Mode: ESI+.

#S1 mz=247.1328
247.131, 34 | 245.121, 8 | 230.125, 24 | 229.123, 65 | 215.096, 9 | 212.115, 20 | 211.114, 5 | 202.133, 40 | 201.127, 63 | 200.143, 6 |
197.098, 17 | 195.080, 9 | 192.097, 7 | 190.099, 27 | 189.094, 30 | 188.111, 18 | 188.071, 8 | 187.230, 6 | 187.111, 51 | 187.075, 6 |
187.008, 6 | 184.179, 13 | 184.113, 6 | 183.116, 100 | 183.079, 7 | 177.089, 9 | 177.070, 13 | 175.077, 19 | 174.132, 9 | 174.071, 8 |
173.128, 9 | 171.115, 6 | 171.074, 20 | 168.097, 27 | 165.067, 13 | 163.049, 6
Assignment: Composition C15H19O3+; not identified further. RT 4.8 min.
Fragment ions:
  247.131 = precursor
  229.123 = C15H17O2+ (H2O lost)
  201.127 = C14H17O+ (CH2O2 lost)
  195.080 = C14H11O+ (CH8O2 lost)
  190.099 = C12H14O2+•
  187.111 = C13H15O+ (C2H4O2 lost)
  187.075 = C12H11O2+ (C3H8O lost)
  183.116 = C14H15+ (CH2O2 + H2O lost)
  177.070 = C14H9+ (CH10O3 lost)

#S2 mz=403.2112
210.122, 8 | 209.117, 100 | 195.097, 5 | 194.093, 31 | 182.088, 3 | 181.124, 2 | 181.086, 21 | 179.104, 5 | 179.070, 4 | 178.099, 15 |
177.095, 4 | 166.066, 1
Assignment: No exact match. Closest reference: 3-[3-methoxy-4-[1-(3,4,5-trimethoxyphenyl)propan-2-yloxy]phenyl]prop-2-en-1-ol, COc1cc(C=CCO)ccc1OC(C)Cc1cc(OC)c(OC)c(OC)c1 ([M+H]+ 389.1959), shifted by +14.0157 (+CH2). Formula C23H30O6, [M+H]+. Likely change: one more CH2 (methylated form or homolog). The link is tentative. RT 6.7 min.
Fragment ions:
  209.117 = C12H17O3+
  194.093 = C11H14O3+•
  181.086 = C10H13O3+
  179.070 = C10H11O3+
  178.099 = C11H14O2+•

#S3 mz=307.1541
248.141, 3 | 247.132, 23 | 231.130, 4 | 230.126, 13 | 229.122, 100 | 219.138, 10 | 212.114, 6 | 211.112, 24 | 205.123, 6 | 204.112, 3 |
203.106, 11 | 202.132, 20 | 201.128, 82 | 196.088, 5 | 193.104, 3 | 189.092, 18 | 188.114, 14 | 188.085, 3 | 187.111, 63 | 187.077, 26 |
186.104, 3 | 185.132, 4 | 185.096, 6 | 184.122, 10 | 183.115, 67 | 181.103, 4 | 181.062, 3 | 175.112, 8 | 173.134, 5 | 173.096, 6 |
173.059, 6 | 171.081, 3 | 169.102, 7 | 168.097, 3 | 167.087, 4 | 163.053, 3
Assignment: C17H23O5+; most likely C17H22O5 as [M+H]+. No structure assigned. Class: Prenol lipids. RT 4.8 min.
Fragment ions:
  247.132 = C15H19O3+ (C2H4O2 lost)
  229.122 = C15H17O2+ (C2H6O3 lost)
  219.138 = C14H19O2+ (C3H4O3 lost)
  211.112 = C15H15O+ (C2H8O4 lost)
  205.123 = C13H17O2+
  203.106 = C13H15O2+
  201.128 = C14H17O+
  189.092 = C12H13O2+
  187.111 = C13H15O+
  185.132 = C14H17+
  185.096 = C13H13O+
  175.112 = C12H15O+
  173.096 = C12H13O+
  173.059 = C11H9O2+

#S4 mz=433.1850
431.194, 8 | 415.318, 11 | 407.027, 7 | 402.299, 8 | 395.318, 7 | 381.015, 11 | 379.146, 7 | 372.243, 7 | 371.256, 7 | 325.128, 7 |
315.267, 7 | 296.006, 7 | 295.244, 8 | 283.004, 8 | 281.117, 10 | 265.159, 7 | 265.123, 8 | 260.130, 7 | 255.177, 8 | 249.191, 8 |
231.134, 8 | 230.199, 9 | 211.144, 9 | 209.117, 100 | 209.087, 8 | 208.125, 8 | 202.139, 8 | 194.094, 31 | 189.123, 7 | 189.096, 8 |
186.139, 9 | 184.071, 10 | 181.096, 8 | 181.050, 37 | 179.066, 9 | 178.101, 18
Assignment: Composition C23H29O8+; not identified further. RT 5.5 min.
Fragment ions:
  325.128 = C16H21O7+
  281.117 = C18H17O3+
  265.159 = C19H21O+
  265.123 = C18H17O2+
  209.117 = C12H17O3+
  194.094 = C11H14O3+•
  181.050 = C9H9O4+

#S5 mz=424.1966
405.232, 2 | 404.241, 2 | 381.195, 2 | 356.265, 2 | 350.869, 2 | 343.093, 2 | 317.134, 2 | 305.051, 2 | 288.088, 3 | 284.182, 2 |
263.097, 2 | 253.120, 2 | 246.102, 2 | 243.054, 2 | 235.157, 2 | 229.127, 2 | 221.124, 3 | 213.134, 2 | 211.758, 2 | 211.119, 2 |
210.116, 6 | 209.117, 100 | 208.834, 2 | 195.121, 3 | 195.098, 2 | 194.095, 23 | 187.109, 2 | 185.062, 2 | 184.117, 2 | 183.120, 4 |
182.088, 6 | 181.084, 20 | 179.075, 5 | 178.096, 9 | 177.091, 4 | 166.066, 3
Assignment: C21H30NO8+; most likely C21H26O8 as [M+NH4]+. No structure assigned. Class: Benzene and substituted derivatives. RT 5.2 min.
Fragment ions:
  209.117 = C12H17O3+
  177.091 = C11H13O2+
Possible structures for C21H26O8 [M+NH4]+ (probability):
  11% COc1cc(CC(C)Oc2c(OC)cc(C(=O)O)cc2OC)cc(OC)c1OC (in silico)
  4% CCC(OC(=O)c1cc(O)c(OC)c(OC)c1)c1cc(OC)c(OC)c(OC)c1 (in silico)
  85% other

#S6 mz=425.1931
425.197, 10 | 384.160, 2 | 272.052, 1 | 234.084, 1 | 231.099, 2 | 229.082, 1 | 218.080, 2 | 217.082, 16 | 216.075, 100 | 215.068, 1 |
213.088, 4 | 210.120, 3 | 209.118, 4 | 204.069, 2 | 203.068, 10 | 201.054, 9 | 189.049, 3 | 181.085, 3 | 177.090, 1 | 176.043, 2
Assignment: C23H30NaO6+; most likely C23H30O6 as [M+Na]+. No structure assigned. Class: Benzene and substituted derivatives. RT 6.7 min.
Fragment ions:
  425.197 = precursor
  216.075 = C11H13NaO3+•
  213.088 = C12H14NaO2+
  209.118 = C12H17O3+
  203.068 = C10H12NaO3+
  201.054 = C12H9O3+
Possible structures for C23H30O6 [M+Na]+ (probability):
  48% C=CCc1cc(OC)c(OC(C)Cc2cc(OC)c(OC)c(OC)c2)c(OC)c1
  9% C=CCc1cc(OC)c(OC(C)C(OCC)c2ccc(O)c(OC)c2)c(OC)c1
  43% other

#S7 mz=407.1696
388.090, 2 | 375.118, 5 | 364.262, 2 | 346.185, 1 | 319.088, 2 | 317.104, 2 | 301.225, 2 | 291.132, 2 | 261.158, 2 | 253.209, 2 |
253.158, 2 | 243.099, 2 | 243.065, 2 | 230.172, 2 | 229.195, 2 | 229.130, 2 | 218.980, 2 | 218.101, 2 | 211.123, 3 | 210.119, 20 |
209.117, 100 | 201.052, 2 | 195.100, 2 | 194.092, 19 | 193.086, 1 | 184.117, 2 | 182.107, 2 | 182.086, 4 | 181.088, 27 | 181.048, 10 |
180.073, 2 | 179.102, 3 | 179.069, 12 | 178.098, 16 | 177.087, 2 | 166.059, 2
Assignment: Composition C21H27O8+; not identified further. This ion alone may not settle the call. RT 5.2 min.
Fragment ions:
  209.117 = C12H17O3+
  181.048 = C9H9O4+
  179.069 = C10H11O3+
  178.098 = C11H14O2+•

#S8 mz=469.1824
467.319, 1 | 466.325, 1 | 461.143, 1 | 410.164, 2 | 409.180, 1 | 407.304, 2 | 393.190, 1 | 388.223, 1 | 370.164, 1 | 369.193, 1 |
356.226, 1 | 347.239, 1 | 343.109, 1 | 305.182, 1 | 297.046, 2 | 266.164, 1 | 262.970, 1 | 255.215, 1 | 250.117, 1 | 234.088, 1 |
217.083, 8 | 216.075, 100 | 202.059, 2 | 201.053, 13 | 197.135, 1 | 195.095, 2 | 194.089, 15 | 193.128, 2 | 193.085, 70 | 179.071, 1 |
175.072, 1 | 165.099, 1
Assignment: C24H30NaO8+; most likely C24H30O8 as [M+Na]+. No structure assigned. RT 6.0 min.
Fragment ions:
  217.083 = C11H14NaO3+
  216.075 = C11H13NaO3+•
  193.085 = C11H13O3+

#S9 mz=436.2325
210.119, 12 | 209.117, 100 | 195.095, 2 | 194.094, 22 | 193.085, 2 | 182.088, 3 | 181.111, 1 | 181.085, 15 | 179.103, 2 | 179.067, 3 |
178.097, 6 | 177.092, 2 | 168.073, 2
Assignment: C23H34NO7+; most likely C23H30O7 as [M+NH4]+. No structure assigned. RT 5.3 min.
Fragment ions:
  209.117 = C12H17O3+
  194.094 = C11H14O3+•
  181.085 = C10H13O3+
Possible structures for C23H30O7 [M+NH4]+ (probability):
  15% COc1cc(CC(C)Oc2c(OC)cc(C=CCO)cc2OC)cc(OC)c1OC
  85% other

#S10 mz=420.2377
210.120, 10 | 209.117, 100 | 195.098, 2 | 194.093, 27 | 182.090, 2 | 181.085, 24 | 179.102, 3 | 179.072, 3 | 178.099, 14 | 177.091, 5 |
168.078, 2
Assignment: C23H34NO6+; most likely C23H30O6 as [M+NH4]+. No structure assigned. Class: Benzene and substituted derivatives. RT 6.7 min.
Fragment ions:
  209.117 = C12H17O3+
  194.093 = C11H14O3+•
  181.085 = C10H13O3+
  178.099 = C11H14O2+•
  177.091 = C11H13O2+
Possible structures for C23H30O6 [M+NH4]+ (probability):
  22% C=CCc1cc(OC)c(OC(C)Cc2cc(OC)c(OC)c(OC)c2)c(OC)c1
  4% CC=Cc1cc(OC)c(OC(C)Cc2ccc(OC)c(OC)c2OC)c(OC)c1
  3% C=CCOc1c(OC)cc(C(C)Cc2cc(OC)c(OC)c(OC)c2)cc1OC
  71% other

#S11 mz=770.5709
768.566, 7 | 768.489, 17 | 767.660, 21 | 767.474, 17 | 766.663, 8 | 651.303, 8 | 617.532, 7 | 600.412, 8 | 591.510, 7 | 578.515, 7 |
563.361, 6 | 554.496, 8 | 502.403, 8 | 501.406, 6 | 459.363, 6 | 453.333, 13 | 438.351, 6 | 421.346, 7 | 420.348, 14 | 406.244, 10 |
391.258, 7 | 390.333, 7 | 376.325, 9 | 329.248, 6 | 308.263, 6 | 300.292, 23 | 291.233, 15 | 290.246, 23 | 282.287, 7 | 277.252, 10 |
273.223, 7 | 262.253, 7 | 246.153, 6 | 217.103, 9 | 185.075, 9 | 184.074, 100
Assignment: Best ion formula, uncertain: C43H81NO8P+. RT 9.4 min.
Fragment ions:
  591.510 = C34H72O5P+
  578.515 = C36H68NO4+
  502.403 = C28H57NO4P+
  501.406 = C29H58O4P+
  453.333 = C23H50O6P+
  420.348 = C26H46NO3+
  329.248 = C22H33O2+
  277.252 = C19H33O+
  262.253 = C18H32N+
  184.074 = C5H15NO4P+

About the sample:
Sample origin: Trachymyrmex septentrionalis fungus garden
Acquired on: maXis
Material: fungus garden
Method: C18 reversed phase, ESI, maXis Q-TOF
Extract: dichloromethane/methanol
Study: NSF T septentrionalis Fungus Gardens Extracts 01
